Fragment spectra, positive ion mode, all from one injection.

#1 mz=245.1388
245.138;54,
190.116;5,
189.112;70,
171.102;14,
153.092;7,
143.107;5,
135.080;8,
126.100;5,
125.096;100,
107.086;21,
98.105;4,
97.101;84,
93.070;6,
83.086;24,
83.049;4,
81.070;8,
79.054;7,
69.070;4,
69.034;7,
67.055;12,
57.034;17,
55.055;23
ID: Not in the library, but it fragments like Diethyl 2-methyl-3-oxosuccinate (CCOC(=O)C(=O)C(C)C(=O)OCC) offset by +42.0470 = +C3H6. Likely C12H20O5, observed as [M+H]+. Treat the relationship as a lead only. Elutes at 3.0 min.

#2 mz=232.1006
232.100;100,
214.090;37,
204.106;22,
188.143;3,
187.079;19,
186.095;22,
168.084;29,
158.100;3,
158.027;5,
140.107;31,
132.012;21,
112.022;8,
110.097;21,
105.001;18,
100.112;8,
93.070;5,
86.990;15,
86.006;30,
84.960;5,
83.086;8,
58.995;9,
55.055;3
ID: Peaks explained: 214.090 C10H16NO2S+, 168.084 C9H14NS+, 140.107 C8H14NO+, 86.006 C3H4NS+. Tentative composition C10H18NO3S+. Elutes at 3.5 min.
Ranked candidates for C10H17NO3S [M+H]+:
  CCCCCC(=O)C1NC(C(=O)O)CS1 (in silico) (0.17)
  something else (0.83)

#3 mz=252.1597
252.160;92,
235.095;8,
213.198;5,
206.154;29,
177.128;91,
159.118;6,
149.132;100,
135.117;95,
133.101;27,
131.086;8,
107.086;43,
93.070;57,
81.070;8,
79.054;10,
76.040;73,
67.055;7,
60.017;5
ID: Main product ions: 177.128 C12H17O+, 149.132 C11H17+, 135.117 C10H15+. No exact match. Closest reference: *N=CC(=O)O with * = one 8:1 acyl chain ([M+H]+ 198.1125), shifted by +54.0470 (+C4H6). Likely C14H21NO3, observed as [M+H]+. The link is tentative. Elutes at 3.3 min.

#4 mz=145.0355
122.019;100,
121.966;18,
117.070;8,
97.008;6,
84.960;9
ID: No annotation. Elutes at 3.4 min.

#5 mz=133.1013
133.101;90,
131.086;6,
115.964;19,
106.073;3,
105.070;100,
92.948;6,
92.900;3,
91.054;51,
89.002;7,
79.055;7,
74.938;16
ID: Composition C10H13+; not identified further. Possibly formed in the source. Elutes at 3.5 min.

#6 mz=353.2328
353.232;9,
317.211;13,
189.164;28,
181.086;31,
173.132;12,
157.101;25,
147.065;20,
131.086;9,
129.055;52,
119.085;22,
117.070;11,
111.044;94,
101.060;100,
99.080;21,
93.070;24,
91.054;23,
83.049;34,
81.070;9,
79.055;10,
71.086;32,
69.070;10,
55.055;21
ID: Assigned ions: 111.044 C6H7O2+, 101.060 C5H9O2+. Composition C20H33O5+; not identified further. Elutes at 3.9 min.

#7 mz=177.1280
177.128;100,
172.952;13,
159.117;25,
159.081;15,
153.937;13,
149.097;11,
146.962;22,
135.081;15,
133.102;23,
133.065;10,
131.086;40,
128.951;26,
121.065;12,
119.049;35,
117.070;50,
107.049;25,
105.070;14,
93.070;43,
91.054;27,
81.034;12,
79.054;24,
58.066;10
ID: Composition C12H17O+; not identified further. Elutes at 4.0 min.

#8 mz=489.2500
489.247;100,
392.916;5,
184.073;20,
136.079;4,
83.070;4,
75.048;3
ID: Unassigned. Elutes at 3.8 min.

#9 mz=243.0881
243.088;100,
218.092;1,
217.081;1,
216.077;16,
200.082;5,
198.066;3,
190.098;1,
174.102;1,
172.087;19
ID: Fragment formulas: 216.077 C11H10N3O2+, 200.082 C11H10N3O+, 198.066 C11H8N3O+, 172.087 C10H10N3+. C12H10N4O2, seen as [M+H]+. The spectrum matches lumichrome, Cc1cc2nc3[nH]c(=O)[nH]c(=O)c3nc2cc1C (MSI level 2). Elutes at 3.2 min.

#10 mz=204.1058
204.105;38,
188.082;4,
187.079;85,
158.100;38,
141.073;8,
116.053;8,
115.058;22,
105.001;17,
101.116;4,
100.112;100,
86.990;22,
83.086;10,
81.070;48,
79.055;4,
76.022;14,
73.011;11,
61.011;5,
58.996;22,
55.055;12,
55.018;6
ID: Composition C9H18NO2S+; not identified further. Likely class: Carboxylic acids and derivatives. Elutes at 2.9 min.

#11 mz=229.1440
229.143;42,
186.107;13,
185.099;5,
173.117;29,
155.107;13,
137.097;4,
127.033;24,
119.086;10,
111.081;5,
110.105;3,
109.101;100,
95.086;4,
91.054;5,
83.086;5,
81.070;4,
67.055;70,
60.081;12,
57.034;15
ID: Assigned ions: 173.117 C9H17O3+, 155.107 C9H15O2+, 119.086 C9H11+, 109.101 C8H13+, 67.055 C5H7+, 57.034 C3H5O+. Likely formula C12H20O4 ([M+H]+, ion C12H21O4+). Elutes at 3.1 min.

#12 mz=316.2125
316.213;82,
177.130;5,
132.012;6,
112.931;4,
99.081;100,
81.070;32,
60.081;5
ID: Main product ions: 99.081 C6H11O+, 81.070 C6H9+, 60.081 C3H10N+. Composition C16H30NO5+; not identified further. Elutes at 2.8 min.

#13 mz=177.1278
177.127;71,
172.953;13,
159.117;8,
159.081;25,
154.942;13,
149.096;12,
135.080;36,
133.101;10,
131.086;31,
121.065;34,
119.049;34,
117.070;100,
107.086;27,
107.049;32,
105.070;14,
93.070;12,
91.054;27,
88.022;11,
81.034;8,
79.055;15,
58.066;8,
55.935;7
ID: Peaks explained: 135.080 C9H11O+, 131.086 C10H11+, 121.065 C8H9O+, 119.049 C8H7O+, 117.070 C9H9+, 107.049 C7H7O+. Composition C12H17O+; not identified further. Elutes at 3.3 min.

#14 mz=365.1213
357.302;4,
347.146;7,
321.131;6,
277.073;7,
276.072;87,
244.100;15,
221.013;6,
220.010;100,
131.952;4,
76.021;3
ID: Not annotated. Elutes at 3.0 min.

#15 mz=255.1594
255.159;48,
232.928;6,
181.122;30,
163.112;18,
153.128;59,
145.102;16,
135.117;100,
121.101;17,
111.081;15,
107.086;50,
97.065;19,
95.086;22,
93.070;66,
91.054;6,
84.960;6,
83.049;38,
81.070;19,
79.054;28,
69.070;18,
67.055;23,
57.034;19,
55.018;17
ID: Composition C14H23O4+; not identified further. Elutes at 3.8 min.

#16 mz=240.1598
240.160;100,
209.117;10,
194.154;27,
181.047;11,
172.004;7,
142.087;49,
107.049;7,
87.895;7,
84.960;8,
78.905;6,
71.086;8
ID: Fragment formulas: 194.154 C12H20NO+, 142.087 C7H12NO2+. Composition C13H22NO3+; not identified further. Elutes at 4.0 min.

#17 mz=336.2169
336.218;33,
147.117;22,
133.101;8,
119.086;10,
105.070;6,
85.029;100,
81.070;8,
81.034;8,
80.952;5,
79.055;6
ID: Peaks explained: 147.117 C11H15+, 85.029 C4H5O2+. Composition C19H30NO4+; not identified further. Elutes at 4.0 min.

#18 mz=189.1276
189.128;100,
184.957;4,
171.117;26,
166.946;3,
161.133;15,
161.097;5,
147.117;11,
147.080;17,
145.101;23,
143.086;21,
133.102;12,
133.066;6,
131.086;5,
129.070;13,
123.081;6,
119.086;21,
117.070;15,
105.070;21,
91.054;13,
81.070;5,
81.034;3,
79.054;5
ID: Peaks explained: 171.117 C13H15+, 145.101 C11H13+. Composition C13H17O+; not identified further. Elutes at 3.6 min.

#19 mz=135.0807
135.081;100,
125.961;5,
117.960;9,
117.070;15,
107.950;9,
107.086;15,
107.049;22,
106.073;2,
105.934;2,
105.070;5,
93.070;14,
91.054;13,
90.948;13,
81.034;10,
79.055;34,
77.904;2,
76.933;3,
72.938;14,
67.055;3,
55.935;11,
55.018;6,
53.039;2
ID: Main product ions: 117.070 C9H9+, 107.086 C8H11+, 107.049 C7H7O+, 79.055 C6H7+. Composition C9H11O+; not identified further. Elutes at 3.0 min.

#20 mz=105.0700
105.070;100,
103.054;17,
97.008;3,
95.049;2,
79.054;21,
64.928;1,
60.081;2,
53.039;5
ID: Fragment formulas: 79.054 C6H7+, 53.039 C4H5+. Composition C8H9+; not identified further. Elutes at 3.9 min.

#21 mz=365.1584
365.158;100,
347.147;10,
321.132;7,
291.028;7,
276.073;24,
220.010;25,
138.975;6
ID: Not annotated. Elutes at 3.0 min.

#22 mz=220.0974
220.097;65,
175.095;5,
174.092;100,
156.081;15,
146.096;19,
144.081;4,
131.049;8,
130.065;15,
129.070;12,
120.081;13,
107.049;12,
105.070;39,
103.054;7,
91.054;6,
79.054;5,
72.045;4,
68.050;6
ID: Assigned ions: 174.092 C11H12NO+, 156.081 C11H10N+, 146.096 C10H12N+, 130.065 C9H8N+, 120.081 C8H10N+, 105.070 C8H9+. Composition C12H14NO3+; not identified further. Elutes at 2.9 min.

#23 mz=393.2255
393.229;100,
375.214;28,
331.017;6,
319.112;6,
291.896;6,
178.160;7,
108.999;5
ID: Unassigned. Elutes at 3.9 min.

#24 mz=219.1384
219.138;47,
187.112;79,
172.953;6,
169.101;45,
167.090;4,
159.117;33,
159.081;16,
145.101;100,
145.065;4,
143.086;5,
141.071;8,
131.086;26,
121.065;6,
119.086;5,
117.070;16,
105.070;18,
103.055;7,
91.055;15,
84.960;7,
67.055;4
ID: Fragment formulas: 187.112 C13H15O+, 169.101 C13H13+, 159.117 C12H15+, 145.101 C11H13+, 131.086 C10H11+, 105.070 C8H9+. Composition C14H19O2+; not identified further. Elutes at 4.0 min.

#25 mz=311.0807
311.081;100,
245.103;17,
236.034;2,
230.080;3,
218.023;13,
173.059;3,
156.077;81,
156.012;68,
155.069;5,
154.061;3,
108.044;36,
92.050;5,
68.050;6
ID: Peaks explained: 156.077 C6H10N3O2+, 156.012 C6H6NO2S+, 108.044 C6H6NO+. Neutral formula C12H14N4O4S ([M+H]+); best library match Sulfadimethoxine, SMILES COc1nc(NS(=O)(=O)c2ccc(N)cc2)cc(OC)n1. Ambiguous: Sulfadoxine (COc1ncnc(NS(=O)(=O)c2ccc(N)cc2)c1OC) fits too. Elutes at 3.6 min.

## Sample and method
Organism: Mus musculus
Instrument: Q Exactive
Material: kidney
Extract: methanol-water (1:1)
Method: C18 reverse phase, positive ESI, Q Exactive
Sex: female
Study: ABX 3D Mouse Plates 17-21
MassIVE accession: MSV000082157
